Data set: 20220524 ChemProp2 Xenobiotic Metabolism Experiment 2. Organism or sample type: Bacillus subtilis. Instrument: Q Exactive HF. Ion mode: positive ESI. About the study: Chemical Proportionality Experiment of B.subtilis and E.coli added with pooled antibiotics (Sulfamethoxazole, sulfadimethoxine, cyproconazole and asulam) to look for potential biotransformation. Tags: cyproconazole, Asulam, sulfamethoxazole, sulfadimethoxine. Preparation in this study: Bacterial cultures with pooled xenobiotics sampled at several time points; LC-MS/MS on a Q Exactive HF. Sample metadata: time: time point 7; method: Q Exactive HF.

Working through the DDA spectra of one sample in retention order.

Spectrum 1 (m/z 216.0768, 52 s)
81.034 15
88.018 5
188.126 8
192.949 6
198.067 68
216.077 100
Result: Ion C11H10N3O2+, likely [M+H]+ of C11H9N3O2; structure open. Estimated probability 0.82.
Possible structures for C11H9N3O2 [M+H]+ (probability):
Pirquinozol, O=c1[nH]c2ccccc2c2cc(CO)nn12, p=0.15
O=C(Nc1ccccc1O)c1cccnn1 (in silico), p=0.04
N-(3-hydroxy-2-pyridinyl)pyridine-3-carboxamide, O=C(Nc1ncccc1O)c1cccnc1, p=0.03
something else, p=0.78
Assigned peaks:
81.034 = C5H5O+ (C6H5N3O lost)
198.067 = C11H8N3O+ (H2O lost)
216.077 = C11H10N3O2+ (precursor)

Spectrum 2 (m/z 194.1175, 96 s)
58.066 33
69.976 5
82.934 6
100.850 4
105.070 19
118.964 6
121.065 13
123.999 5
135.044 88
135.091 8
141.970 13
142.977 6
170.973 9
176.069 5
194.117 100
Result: Ion C11H16NO2+, likely [M+H]+ of C11H15NO2; structure open. Estimated probability 0.91.
Possible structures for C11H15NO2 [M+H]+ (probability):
3,4-Methylenedioxy-N-methylamphetamine (MDMA), CNC(C)Cc1ccc2c(c1)OCO2, p=0.09
1,3-Benzodioxolylbutanamine, CCC(N)Cc1ccc2c(c1)OCO2, p=0.05
something else, p=0.86
Assigned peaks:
58.066 = C3H8N+ (C8H8O2 lost)
105.070 = C8H9+ (C3H7NO2 lost)
121.065 = C8H9O+ (C3H7NO lost)
135.044 = C8H7O2+ (C3H9N lost)
194.117 = C11H16NO2+ (precursor)

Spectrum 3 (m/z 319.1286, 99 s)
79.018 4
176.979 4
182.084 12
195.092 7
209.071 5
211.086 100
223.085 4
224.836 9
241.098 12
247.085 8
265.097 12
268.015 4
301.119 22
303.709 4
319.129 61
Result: Ion C16H19N2O5+, likely [M+H]+ of C16H18N2O5; structure open. Estimated probability 0.98.
Possible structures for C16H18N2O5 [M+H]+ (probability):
1-(1H-perimidin-2-yl)pentane-1,2,3,4,5-pentol, OCC(O)C(O)C(O)C(O)C1=Nc2cccc3cccc(c23)N1, p=0.16
1-(9H-pyrido[3,4-b]indol-1-yl)pentane-1,2,3,4,5-pentol, OCC(O)C(O)C(O)C(O)c1nccc2c1[nH]c1ccccc12 (in silico), p=0.13
1-(1H-benzo[f]benzimidazol-2-yl)pentane-1,2,3,4,5-pentol, OCC(O)C(O)C(O)C(O)c1nc2cc3ccccc3cc2[nH]1, p=0.13
OCc1cc2c([nH]c3ccccc32)c(C(O)C(O)C(O)CO)n1, p=0.06
something else, p=0.52
Assigned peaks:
182.084 = C12H10N2+•
195.092 = C13H11N2+ (C3H8O5 lost)
209.071 = C13H9N2O+ (C3H10O4 lost)
211.086 = C13H11N2O+ (C3H8O4 lost)
241.098 = C14H13N2O2+ (C2H6O3 lost)
265.097 = C16H13N2O2+ (3 H2O lost)
301.119 = C16H17N2O4+ (H2O lost)
319.129 = C16H19N2O5+ (precursor)

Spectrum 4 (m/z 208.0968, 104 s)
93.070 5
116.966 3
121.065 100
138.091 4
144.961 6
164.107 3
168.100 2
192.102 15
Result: The ion is C11H14NO3+. Estimated probability 1.00.
Assigned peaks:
93.070 = C7H9+ (C4H5NO3 lost)
121.065 = C8H9O+ (C3H5NO2 lost)
138.091 = C8H12NO+ (C3H2O2 lost)

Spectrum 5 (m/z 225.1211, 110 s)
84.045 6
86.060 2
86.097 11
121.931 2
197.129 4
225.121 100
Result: The ion is C9H18N2NaO3+. This ion alone may not settle the call. Estimated probability 0.96.
Assigned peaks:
84.045 = C4H6NO+ (C5H12NNaO2 lost)
86.060 = C4H8NO+ (C5H10NNaO2 lost)
86.097 = C5H12N+ (C4H6NNaO3 lost)
225.121 = C9H18N2NaO3+ (precursor)

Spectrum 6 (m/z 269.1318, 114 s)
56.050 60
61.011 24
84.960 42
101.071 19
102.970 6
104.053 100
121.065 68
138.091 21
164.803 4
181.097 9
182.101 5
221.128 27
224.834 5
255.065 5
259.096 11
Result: Ion C13H21N2O2S+, likely [M+H]+ of C13H20N2O2S; structure open. Likely class: Carboxylic acids and derivatives. Estimated probability 1.00.
Possible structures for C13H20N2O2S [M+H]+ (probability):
CSCCC(N)C(=O)NCCc1ccc(O)cc1 (in silico), p=0.22
something else, p=0.78
Assigned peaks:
56.050 = C3H6N+
61.011 = C2H5S+
101.071 = C4H9N2O+ (C9H12OS lost)
104.053 = C4H10NS+ (C9H11NO2 lost)
121.065 = C8H9O+ (C5H12N2OS lost)
138.091 = C8H12NO+ (C5H9NOS lost)
181.097 = C9H13N2O2+ (C4H8S lost)
221.128 = C12H17N2O2+ (CH4S lost)

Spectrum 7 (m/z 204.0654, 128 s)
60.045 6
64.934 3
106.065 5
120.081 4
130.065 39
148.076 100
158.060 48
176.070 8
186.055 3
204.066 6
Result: Ion C11H10NO3+, likely [M+H]+ of C11H9NO3; structure open. Estimated probability 0.81.
Possible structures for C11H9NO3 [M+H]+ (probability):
Indole-3-pyrubate, O=C(O)C(=O)Cc1c[nH]c2ccccc12, p=0.11
something else, p=0.89
Assigned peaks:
106.065 = C7H8N+ (C4H2O3 lost)
130.065 = C9H8N+ (C2H2O3 lost)
148.076 = C9H10NO+ (C2O2 lost)
158.060 = C10H8NO+ (CH2O2 lost)
176.070 = C10H10NO2+ (CO lost)
204.066 = C11H10NO3+ (precursor)

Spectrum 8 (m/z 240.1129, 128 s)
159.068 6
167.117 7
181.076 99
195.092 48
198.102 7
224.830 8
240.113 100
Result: The ion is C14H14N3O+. Estimated probability 0.99.
Possible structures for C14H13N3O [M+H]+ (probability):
NC(=O)CCc1nccc2c1[nH]c1ccccc12 (in silico), p=0.12
something else, p=0.88
Assigned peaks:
181.076 = C12H9N2+ (C2H5NO lost)
195.092 = C13H11N2+ (CH3NO lost)
198.102 = C12H12N3+ (C2H2O lost)
240.113 = C14H14N3O+ (precursor)

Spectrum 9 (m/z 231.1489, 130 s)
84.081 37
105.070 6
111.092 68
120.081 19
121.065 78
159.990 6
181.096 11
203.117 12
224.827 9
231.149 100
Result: The ion is C14H19N2O+. Estimated probability 0.99.
Possible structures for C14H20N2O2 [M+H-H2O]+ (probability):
N-[2-(4-hydroxyphenyl)ethyl]piperidine-2-carboxamide, O=C(NCCc1ccc(O)cc1)C1CCCCN1, p=0.24
O=C(NC1CCCc2occc21)C1CCCCN1, p=0.07
something else, p=0.69
Assigned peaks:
84.081 = C5H10N+ (C9H9NO lost)
105.070 = C8H9+ (C6H10N2O lost)
111.092 = C6H11N2+ (C8H8O lost)
120.081 = C8H10N+ (C6H9NO lost)
121.065 = C8H9O+ (C6H10N2 lost)
203.117 = C12H15N2O+ (C2H4 lost)
231.149 = C14H19N2O+ (precursor)

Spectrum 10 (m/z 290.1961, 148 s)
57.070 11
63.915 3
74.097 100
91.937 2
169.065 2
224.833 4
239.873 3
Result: The ion is C14H28NO5+. Estimated probability 0.91.
Assigned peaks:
57.070 = C4H9+
74.097 = C4H12N+

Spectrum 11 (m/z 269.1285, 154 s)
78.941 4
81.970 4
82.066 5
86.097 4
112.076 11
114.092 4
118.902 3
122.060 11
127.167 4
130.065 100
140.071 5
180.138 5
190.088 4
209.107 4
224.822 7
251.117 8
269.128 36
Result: The ion is C16H17N2O2+. Estimated probability 0.99.
Assigned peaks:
82.066 = C5H8N+ (C11H9NO2 lost)
112.076 = C6H10NO+ (C10H7NO lost)
122.060 = C7H8NO+ (C9H9NO lost)
130.065 = C9H8N+ (C7H9NO2 lost)
140.071 = C7H10NO2+ (C9H7N lost)
209.107 = C14H13N2+ (C2H4O2 lost)
269.128 = C16H17N2O2+ (precursor)

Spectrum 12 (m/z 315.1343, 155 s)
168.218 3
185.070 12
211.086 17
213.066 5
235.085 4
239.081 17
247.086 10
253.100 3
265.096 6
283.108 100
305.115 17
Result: Ion C17H19N2O4+, likely [M+H]+ of C17H18N2O4; structure open. Likely class: Harmala alkaloids. Estimated probability 0.98.
Possible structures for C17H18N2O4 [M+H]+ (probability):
COC(CC(=O)c1nccc2c1[nH]c1ccccc12)C(O)CO (in silico), p=0.18
something else, p=0.82
Assigned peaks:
185.070 = C11H9N2O+ (C6H10O3 lost)
211.086 = C13H11N2O+ (C4H8O3 lost)
213.066 = C12H9N2O2+ (C5H10O2 lost)
239.081 = C14H11N2O2+ (C3H8O2 lost)
283.108 = C16H15N2O3+ (CH4O lost)

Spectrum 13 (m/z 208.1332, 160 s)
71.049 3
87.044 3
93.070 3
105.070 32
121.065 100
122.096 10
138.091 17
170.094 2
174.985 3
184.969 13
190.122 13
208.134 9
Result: The ion is C12H18NO2+. Likely class: Phenols. Estimated probability 1.00.
Assigned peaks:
105.070 = C8H9+ (C4H9NO2 lost)
121.065 = C8H9O+ (C4H9NO lost)
122.096 = C8H12N+ (C4H6O2 lost)
138.091 = C8H12NO+ (C4H6O lost)
190.122 = C12H16NO+ (H2O lost)
208.134 = C12H18NO2+ (precursor)

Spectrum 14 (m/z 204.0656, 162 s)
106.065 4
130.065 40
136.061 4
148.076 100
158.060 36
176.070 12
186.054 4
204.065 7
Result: Ion C11H10NO3+, likely [M+H]+ of C11H9NO3; structure open. Estimated probability 0.81.
Assigned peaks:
106.065 = C7H8N+ (C4H2O3 lost)
130.065 = C9H8N+ (C2H2O3 lost)
148.076 = C9H10NO+ (C2O2 lost)
158.060 = C10H8NO+ (CH2O2 lost)
176.070 = C10H10NO2+ (CO lost)
204.065 = C11H10NO3+ (precursor)

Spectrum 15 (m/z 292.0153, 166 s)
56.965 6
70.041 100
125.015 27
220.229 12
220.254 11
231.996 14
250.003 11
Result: Ion C10H11KN3O3S+, likely [M+K]+ of C10H11N3O3S; structure open. Likely class: Benzene and substituted derivatives. This ion alone may not settle the call. Estimated probability 0.93.

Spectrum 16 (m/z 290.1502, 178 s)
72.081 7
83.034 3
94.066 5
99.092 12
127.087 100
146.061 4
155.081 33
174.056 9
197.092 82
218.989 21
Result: Ion C15H20N3O3+, likely [M+H]+ of C15H19N3O3; structure open. Estimated probability 0.96.
Assigned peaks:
72.081 = C4H10N+
94.066 = C6H8N+ (C9H12N2O3 lost)
99.092 = C5H11N2+ (C10H9NO3 lost)
127.087 = C6H11N2O+ (C9H9NO2 lost)
155.081 = C7H11N2O2+ (C8H9NO lost)
174.056 = C10H8NO2+ (C5H12N2O lost)
197.092 = C9H13N2O3+ (C6H7N lost)

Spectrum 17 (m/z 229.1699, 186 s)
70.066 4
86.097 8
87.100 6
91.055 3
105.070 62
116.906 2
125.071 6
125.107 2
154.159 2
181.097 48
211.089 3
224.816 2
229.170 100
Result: The ion is C15H21N2+. Estimated probability 0.94.
Assigned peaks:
70.066 = C4H8N+ (C11H13N lost)
86.097 = C5H12N+ (C10H9N lost)
91.055 = C7H7+ (C8H14N2 lost)
105.070 = C8H9+ (C7H12N2 lost)
229.170 = C15H21N2+ (precursor)

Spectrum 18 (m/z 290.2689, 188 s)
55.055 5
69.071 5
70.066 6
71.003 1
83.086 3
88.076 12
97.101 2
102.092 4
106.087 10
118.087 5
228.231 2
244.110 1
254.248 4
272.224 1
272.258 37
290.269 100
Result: Ion C16H36NO3+, likely [M+H]+ of C16H35NO3; structure open. Likely class: Organonitrogen compounds. Estimated probability 0.99.
Possible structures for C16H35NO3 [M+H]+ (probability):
1-[bis(2-hydroxyethyl)amino]dodecan-2-ol, CCCCCCCCCCC(O)CN(CCO)CCO, p=0.14
something else, p=0.86
Assigned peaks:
55.055 = C4H7+
69.071 = C5H9+
70.066 = C4H8N+
83.086 = C6H11+
88.076 = C4H10NO+
97.101 = C7H13+ (C9H23NO3 lost)
102.092 = C5H12NO+ (C11H24O2 lost)
106.087 = C4H12NO2+ (C12H24O lost)
118.087 = C5H12NO2+ (C11H24O lost)
254.248 = C16H32NO+ (2 H2O lost)
272.258 = C16H34NO2+ (H2O lost)
290.269 = C16H36NO3+ (precursor)

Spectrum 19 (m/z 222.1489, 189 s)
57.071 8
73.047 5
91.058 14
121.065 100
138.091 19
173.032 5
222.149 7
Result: The ion is C13H20NO2+. Likely class: Phenols. Estimated probability 1.00.
Assigned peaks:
57.071 = C4H9+ (C9H11NO2 lost)
121.065 = C8H9O+ (C5H11NO lost)
138.091 = C8H12NO+ (C5H8O lost)
222.149 = C13H20NO2+ (precursor)

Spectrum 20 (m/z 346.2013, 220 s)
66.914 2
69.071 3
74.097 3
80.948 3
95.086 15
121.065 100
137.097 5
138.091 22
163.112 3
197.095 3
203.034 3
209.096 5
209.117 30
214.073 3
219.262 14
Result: The ion is C20H28NO4+. Estimated probability 1.00.
Assigned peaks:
95.086 = C7H11+
121.065 = C8H9O+
137.097 = C9H13O+
138.091 = C8H12NO+
209.117 = C12H17O3+ (C8H11NO lost)

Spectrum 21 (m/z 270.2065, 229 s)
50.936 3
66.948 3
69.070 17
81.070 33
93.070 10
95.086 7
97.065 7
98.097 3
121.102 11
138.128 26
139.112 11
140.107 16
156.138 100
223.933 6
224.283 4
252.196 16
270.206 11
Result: Ion C15H28NO3+, likely [M+H]+ of C15H27NO3; structure open. Estimated probability 0.85.
Assigned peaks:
69.070 = C5H9+
81.070 = C6H9+ (C9H19NO3 lost)
93.070 = C7H9+ (C8H19NO3 lost)
95.086 = C7H11+ (C8H17NO3 lost)
97.065 = C6H9O+ (C9H19NO2 lost)
121.102 = C9H13+ (C6H15NO3 lost)
138.128 = C9H16N+ (C6H12O3 lost)
139.112 = C9H15O+ (C6H13NO2 lost)
140.107 = C8H14NO+ (C7H14O2 lost)
156.138 = C9H18NO+ (C6H10O2 lost)
252.196 = C15H26NO2+ (H2O lost)
270.206 = C15H28NO3+ (precursor)

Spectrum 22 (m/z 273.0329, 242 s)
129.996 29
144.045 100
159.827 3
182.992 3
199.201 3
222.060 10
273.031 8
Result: The ion is C13H9N2O3S+. Estimated probability 0.91.
Possible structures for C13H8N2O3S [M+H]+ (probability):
Indolokine A5, O=C(O)c1csc(C(=O)c2c[nH]c3ccccc23)n1, p=0.22
1H-indole-3-carbonyl 1,3-thiazole-4-carboxylate, O=C(OC(=O)c1c[nH]c2ccccc12)c1cscn1, p=0.07
something else, p=0.71
Assigned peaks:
129.996 = C4H4NO2S+ (C9H5NO lost)
144.045 = C9H6NO+ (C4H3NO2S lost)
273.031 = C13H9N2O3S+ (precursor)

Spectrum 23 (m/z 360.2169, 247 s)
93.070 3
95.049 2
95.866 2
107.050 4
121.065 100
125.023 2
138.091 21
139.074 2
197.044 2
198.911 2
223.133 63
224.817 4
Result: The ion is C21H30NO4+. Estimated probability 1.00.
Assigned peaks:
121.065 = C8H9O+
138.091 = C8H12NO+
223.133 = C13H19O3+ (C8H11NO lost)

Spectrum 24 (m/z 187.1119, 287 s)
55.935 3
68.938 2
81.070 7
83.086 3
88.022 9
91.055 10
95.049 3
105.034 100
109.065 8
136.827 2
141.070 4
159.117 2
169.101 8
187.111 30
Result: The ion is C13H15O+. Estimated probability 0.99.
Assigned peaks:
81.070 = C6H9+ (C7H6O lost)
91.055 = C7H7+ (C6H8O lost)
105.034 = C7H5O+ (C6H10 lost)
109.065 = C7H9O+ (C6H6 lost)
141.070 = C11H9+ (C2H6O lost)
169.101 = C13H13+ (H2O lost)
187.111 = C13H15O+ (precursor)

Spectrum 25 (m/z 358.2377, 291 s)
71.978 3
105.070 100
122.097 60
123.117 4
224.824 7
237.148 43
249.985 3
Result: The ion is C22H32NO3+. Estimated probability 0.98.
Assigned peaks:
105.070 = C8H9+
122.097 = C8H12N+
237.148 = C14H21O3+ (C8H11N lost)

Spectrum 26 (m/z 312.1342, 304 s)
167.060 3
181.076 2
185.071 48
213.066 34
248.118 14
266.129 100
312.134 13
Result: Ion C17H18N3O3+, likely [M+H]+ of C17H17N3O3; structure open. Estimated probability 1.00.
Possible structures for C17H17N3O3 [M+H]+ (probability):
CC(C)C(NC(=O)c1cc2c(cn1)[nH]c1ccccc12)C(=O)O, p=0.31
CC(C)C(NC(=O)c1nccc2c1[nH]c1ccccc12)C(=O)O (in silico), p=0.09
something else, p=0.60
Assigned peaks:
185.071 = C11H9N2O+ (C6H9NO2 lost)
213.066 = C12H9N2O2+ (C5H9NO lost)
248.118 = C16H14N3+ (CH2O2 + H2O lost)
266.129 = C16H16N3O+ (CH2O2 lost)
312.134 = C17H18N3O3+ (precursor)

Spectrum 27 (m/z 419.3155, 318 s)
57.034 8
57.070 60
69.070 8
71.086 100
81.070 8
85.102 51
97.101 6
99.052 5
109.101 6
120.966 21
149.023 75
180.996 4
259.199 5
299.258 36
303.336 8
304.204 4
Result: The ion is C26H43O4+. Likely class: Benzene and substituted derivatives. Estimated probability 1.00.
Assigned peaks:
57.034 = C3H5O+
57.070 = C4H9+
69.070 = C5H9+
71.086 = C5H11+
81.070 = C6H9+
85.102 = C6H13+
97.101 = C7H13+
109.101 = C8H13+
149.023 = C8H5O3+
299.258 = C18H35O3+ (C8H8O lost)

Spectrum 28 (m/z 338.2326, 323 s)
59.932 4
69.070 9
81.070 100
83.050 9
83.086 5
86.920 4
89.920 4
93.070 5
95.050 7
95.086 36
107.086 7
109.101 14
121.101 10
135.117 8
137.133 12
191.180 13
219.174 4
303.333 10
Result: The ion is C19H32NO4+. Estimated probability 1.00.
Assigned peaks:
69.070 = C5H9+
81.070 = C6H9+
83.050 = C5H7O+
83.086 = C6H11+
93.070 = C7H9+
95.050 = C6H7O+
95.086 = C7H11+
107.086 = C8H11+
109.101 = C8H13+
121.101 = C9H13+
135.117 = C10H15+
137.133 = C10H17+
191.180 = C14H23+ (C5H9NO4 lost)
219.174 = C15H23O+ (C4H9NO3 lost)

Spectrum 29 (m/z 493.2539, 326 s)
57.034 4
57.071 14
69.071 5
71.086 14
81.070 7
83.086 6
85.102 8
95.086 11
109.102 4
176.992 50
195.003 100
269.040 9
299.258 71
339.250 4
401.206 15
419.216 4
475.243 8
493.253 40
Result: [M+Na]+ of LPG 15:0, C21H43O9P. Estimated probability 0.92.
Assigned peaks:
57.034 = C3H5O+
57.071 = C4H9+
69.071 = C5H9+
71.086 = C5H11+
81.070 = C6H9+
83.086 = C6H11+
85.102 = C6H13+
95.086 = C7H11+
176.992 = C3H7NaO5P+
195.003 = C3H9NaO6P+
269.040 = C6H15NaO8P+
299.258 = C18H35O3+ (C3H8NaO6P lost)
401.206 = C18H35NaO6P+ (C3H8O3 lost)
419.216 = C18H37NaO7P+ (C3H6O2 lost)
475.243 = C21H41NaO8P+ (H2O lost)
493.253 = C21H43NaO9P+ (precursor)
